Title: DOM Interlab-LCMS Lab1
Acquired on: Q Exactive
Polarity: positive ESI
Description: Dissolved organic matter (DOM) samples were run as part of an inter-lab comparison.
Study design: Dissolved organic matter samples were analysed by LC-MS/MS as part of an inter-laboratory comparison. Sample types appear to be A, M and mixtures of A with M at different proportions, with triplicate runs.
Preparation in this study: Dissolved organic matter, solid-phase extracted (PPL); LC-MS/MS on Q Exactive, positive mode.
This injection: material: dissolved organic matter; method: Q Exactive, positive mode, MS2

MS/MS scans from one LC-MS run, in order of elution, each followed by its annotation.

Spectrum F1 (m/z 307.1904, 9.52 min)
(81.0702, 0.406) [C6H9+]
(93.0701, 0.336) [C7H9+]
(95.0857, 0.545) [C7H11+]
(97.0650, 0.238) [C6H9O+]
(105.0700, 0.287) [C8H9+]
(107.0855, 0.339) [C8H11+]
(109.1014, 0.429) [C8H13+ loss of C10H14O4]
(111.0444, 0.203) [C6H7O2+ loss of C12H20O2]
(119.0858, 0.229) [C9H11+ loss of C9H16O4]
(121.0649, 0.220) [C8H9O+ loss of C10H18O3]
(121.1013, 0.417)
(123.0807, 0.259) [C8H11O+ loss of C10H16O3]
(125.0962, 0.197) [C8H13O+ loss of C10H14O3]
(133.1012, 0.286) [C10H13+ loss of C8H14O4]
(135.0803, 0.244) [C9H11O+ loss of C9H16O3]
(135.1168, 0.236) [C10H15+ loss of C8H12O4]
(137.0962, 0.461) [C9H13O+ loss of C9H14O3]
(145.1012, 0.266) [C11H13+ loss of C7H14O4]
(159.1173, 0.214) [C12H15+ loss of C6H12O4]
(161.1325, 0.196) [C12H17+ loss of C6H10O4]
(163.0760, 0.270) [C10H11O2+ loss of C8H16O2]
(163.1119, 0.250) [C11H15O+ loss of C7H12O3]
(173.1327, 0.242) [C13H17+ loss of C5H10O4]
(177.0916, 0.220) [C11H13O2+ loss of C7H14O2]
(191.1065, 0.227) [C12H15O2+ loss of C6H12O2]
(191.1434, 0.315) [C13H19O+ loss of C5H8O3]
(205.1224, 0.348) [C13H17O2+ loss of C5H10O2]
(219.1381, 0.823) [C14H19O2+ loss of C4H8O2]
(233.1531, 0.298) [C15H21O2+ loss of C3H6O2]
(247.1691, 0.278) [C16H23O2+ loss of C2H4O2]
(261.1855, 0.220) [C17H25O2+ loss of CH2O2]
(275.1641, 0.320) [C17H23O3+ loss of CH4O]
(275.1965, 0.235)
(289.1803, 0.553) [C18H25O3+ loss of H2O]
(289.2167, 0.546)
(307.1893, 1.000) [precursor]
Composition C18H27O4+; not identified further. May be an in-source fragment.

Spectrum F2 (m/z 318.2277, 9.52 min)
(81.0701, 0.038)
(95.0855, 0.043) [C7H11+]
(111.0440, 0.132) [C6H7O2+]
(121.1011, 0.044)
(163.1481, 0.062) [C12H19+ loss of C4H13NO5]
(173.1325, 0.047) [C13H17+ loss of C3H15NO5]
(181.1587, 0.300) [C12H21O+ loss of C4H11NO4]
(191.1430, 0.038)
(201.1274, 0.040)
(209.1536, 0.114) [C13H21O2+ loss of C3H11NO3]
(219.1380, 0.052) [C14H19O2+ loss of C2H13NO3]
(237.1485, 0.464) [C14H21O3+ loss of C2H11NO2]
(255.1591, 1.000) [C14H23O4+ loss of C2H9NO]
(269.1747, 0.218) [C15H25O4+ loss of CH7NO]
Composition C16H32NO5+; not identified further.

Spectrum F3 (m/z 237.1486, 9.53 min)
(79.0544, 0.166) [C6H7+ loss of C8H14O3]
(81.0701, 0.333) [C6H9+ loss of C8H12O3]
(83.0493, 0.533) [C5H7O+ loss of C9H14O2]
(83.0857, 0.087) [C6H11+ loss of C8H10O3]
(91.0543, 0.094) [C7H7+ loss of C7H14O3]
(93.0700, 0.386) [C7H9+ loss of C7H12O3]
(95.0856, 0.432) [C7H11+ loss of C7H10O3]
(97.0650, 0.206) [C6H9O+ loss of C8H12O2]
(99.0439, 0.097) [C5H7O2+ loss of C9H14O]
(105.0699, 0.078) [C8H9+ loss of C6H12O3]
(107.0857, 0.309) [C8H11+ loss of C6H10O3]
(109.0648, 0.076) [C7H9O+ loss of C7H12O2]
(109.1012, 0.226) [C8H13+ loss of C6H8O3]
(111.0441, 1.000) [C6H7O2+ loss of C8H14O]
(119.0856, 0.072) [C9H11+ loss of C5H10O3]
(121.0649, 0.075) [C8H9O+ loss of C6H12O2]
(121.1012, 0.342)
(125.0598, 0.146) [C7H9O2+ loss of C7H12O]
(131.0856, 0.193) [C10H11+ loss of C4H10O3]
(135.0804, 0.087) [C9H11O+ loss of C5H10O2]
(135.1167, 0.086) [C10H15+ loss of C4H6O3]
(137.0594, 0.089) [C8H9O2+ loss of C6H12O]
(139.0757, 0.090) [C8H11O2+ loss of C6H10O]
(145.1015, 0.113) [C11H13+ loss of C3H8O3]
(149.1329, 0.088) [C11H17+ loss of C3H4O3]
(153.0912, 0.075) [C9H13O2+ loss of C5H8O]
(159.1171, 0.137) [C12H15+ loss of C2H6O3]
(163.1481, 0.281) [C12H19+ loss of C2H2O3]
(173.1324, 0.143) [C13H17+ loss of CH2O2 + H2O]
(181.1587, 0.708) [C12H21O+ loss of C2O2]
(187.1480, 0.101)
(191.1434, 0.076) [C13H19O+ loss of CH2O2]
(201.1276, 0.075) [C14H17O+ loss of 2 H2O]
(209.1541, 0.192) [C13H21O2+ loss of CO]
(219.1387, 0.080) [C14H19O2+ loss of H2O]
(237.1488, 0.340) [precursor]
Composition C14H21O3+; not identified further. Possibly an in-source product of F2.

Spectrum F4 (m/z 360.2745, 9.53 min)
(81.0701, 0.397) [C6H9+]
(83.0857, 0.077) [C6H11+]
(93.0701, 0.095) [C7H9+]
(95.0856, 0.389) [C7H11+]
(97.1013, 0.099) [C7H13+]
(107.0855, 0.119) [C8H11+]
(109.1013, 0.295) [C8H13+]
(119.0855, 0.068) [C9H11+]
(121.1012, 0.183)
(123.1169, 0.197) [C9H15+]
(131.0853, 0.068) [C10H11+]
(133.1012, 0.168) [C10H13+]
(135.1169, 0.167) [C10H15+]
(137.1326, 0.096) [C10H17+]
(139.1117, 0.081) [C9H15O+]
(145.1010, 0.068) [C11H13+]
(147.1170, 0.166) [C11H15+]
(149.1326, 0.112) [C11H17+]
(151.1118, 0.141) [C10H15O+]
(153.0910, 0.118) [C9H13O2+]
(165.1277, 0.137) [C11H17O+ loss of C8H21NO4]
(167.1067, 0.103) [C10H15O2+ loss of C9H23NO3]
(173.1322, 0.079) [C13H17+ loss of C6H21NO5]
(183.1378, 0.072) [C11H19O2+ loss of C8H19NO3]
(217.1431, 0.069) [C11H21O4+ loss of C8H17NO]
(229.1954, 0.335) [C17H25+ loss of C2H13NO5]
(247.2058, 0.429) [C17H27O+ loss of C2H11NO4]
(249.2214, 0.090) [C17H29O+ loss of C2H9NO4]
(257.1902, 0.127) [C18H25O+ loss of CH13NO4]
(265.2165, 0.367) [C17H29O2+ loss of C2H9NO3]
(275.2008, 0.637) [C18H27O2+ loss of CH11NO3]
(279.2320, 0.610) [C18H31O2+ loss of CH7NO3]
(293.2112, 1.000) [C18H29O3+ loss of CH9NO2]
(311.2213, 0.129) [C18H31O4+ loss of CH7NO]
(325.2376, 0.447) [C19H33O4+ loss of H2O + NH3]
(343.2481, 0.111) [C19H35O5+ loss of NH3]
Composition C19H38NO5+; not identified further.

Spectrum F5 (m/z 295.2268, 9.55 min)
(79.0544, 0.094) [C6H7+]
(81.0701, 0.215) [C6H9+]
(83.0857, 0.106) [C6H11+]
(85.1013, 0.100) [C6H13+]
(93.0701, 0.149) [C7H9+]
(95.0492, 0.097) [C6H7O+]
(95.0856, 0.263) [C7H11+]
(97.1012, 0.076) [C7H13+ loss of C11H18O3]
(99.0441, 0.197) [C5H7O2+ loss of C13H24O]
(105.0699, 0.105) [C8H9+ loss of C10H22O3]
(107.0856, 0.209) [C8H11+ loss of C10H20O3]
(109.1013, 0.213) [C8H13+ loss of C10H18O3]
(113.0961, 0.090) [C7H13O+ loss of C11H18O2]
(119.0857, 0.122) [C9H11+ loss of C9H20O3]
(121.1012, 0.137)
(123.0806, 0.087) [C8H11O+ loss of C10H20O2]
(123.1170, 0.125) [C9H15+ loss of C9H16O3]
(125.0963, 0.098) [C8H13O+ loss of C10H18O2]
(133.1014, 0.146) [C10H13+ loss of C8H18O3]
(135.1168, 0.130) [C10H15+ loss of C8H16O3]
(137.0962, 0.110) [C9H13O+ loss of C9H18O2]
(147.1172, 0.127) [C11H15+ loss of C7H16O3]
(149.1325, 0.113) [C11H17+ loss of C7H14O3]
(151.1117, 0.112) [C10H15O+ loss of C8H16O2]
(161.1329, 0.117) [C12H17+ loss of C6H14O3]
(165.1276, 0.274) [C11H17O+ loss of C7H14O2]
(179.1069, 0.098) [C11H15O2+ loss of C7H16O]
(179.1427, 0.098) [C12H19O+ loss of C6H12O2]
(231.2111, 0.136) [C17H27+ loss of CH2O2 + H2O]
(235.1692, 0.094) [C15H23O2+ loss of C3H8O]
(249.2218, 0.202) [C17H29O+ loss of CH2O2]
(259.2053, 0.155) [C18H27O+ loss of 2 H2O]
(263.1624, 0.127)
(277.1809, 0.126)
(277.2162, 1.000) [C18H29O2+ loss of H2O]
(295.2264, 0.743) [precursor]
Composition C18H31O3+; not identified further.
